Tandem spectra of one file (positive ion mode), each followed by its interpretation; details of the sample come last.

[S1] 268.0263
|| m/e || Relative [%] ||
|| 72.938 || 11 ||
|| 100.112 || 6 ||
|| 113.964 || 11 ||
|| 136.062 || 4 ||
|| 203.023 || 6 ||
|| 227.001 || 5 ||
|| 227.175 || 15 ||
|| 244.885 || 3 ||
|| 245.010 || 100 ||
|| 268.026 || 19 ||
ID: No confident match or formula. It comes off at 1.3 min.

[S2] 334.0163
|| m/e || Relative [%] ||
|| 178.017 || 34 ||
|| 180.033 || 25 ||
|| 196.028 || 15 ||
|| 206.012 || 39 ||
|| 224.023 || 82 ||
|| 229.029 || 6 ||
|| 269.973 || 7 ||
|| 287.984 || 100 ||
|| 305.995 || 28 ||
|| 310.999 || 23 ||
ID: No annotation. It comes off at 1.3 min.

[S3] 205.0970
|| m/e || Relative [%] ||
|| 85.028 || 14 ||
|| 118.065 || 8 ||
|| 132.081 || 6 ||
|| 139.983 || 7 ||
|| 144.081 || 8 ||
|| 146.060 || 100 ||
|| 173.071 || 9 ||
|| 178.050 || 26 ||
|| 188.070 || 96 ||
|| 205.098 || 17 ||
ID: Formula C11H12N2O2, ion [M+H]+. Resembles Tryptophan (NC(Cc1c[nH]c2ccccc12)C(=O)O) but not peak for peak; possibly an isomer. The spectrum does not separate it from O=C(O)CNCc1c[nH]c2ccccc12. It comes off at 1.4 min.
Peak assignments: 118.065 = C8H8N+ (loss of C3H5NO2); 132.081 = C9H10N+ (loss of C2H3NO2); 144.081 = C10H10N+ (loss of CH3NO2); 146.060 = C9H8NO+ (loss of C2H5NO); 188.070 = C11H10NO2+ (loss of NH3); 205.098 = C11H13N2O2+ precursor

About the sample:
Source: Mus musculus
Instrument: Q Exactive
Study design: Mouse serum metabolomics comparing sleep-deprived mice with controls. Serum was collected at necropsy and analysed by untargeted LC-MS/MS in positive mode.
Material: serum
Strain: C57BL/6N
Extract: methanol-water (4:1)
Health: healthy
Treatment: control (no sleep deprivation)
Method: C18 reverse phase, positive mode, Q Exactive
Study: ONR Primary - plasma
Repository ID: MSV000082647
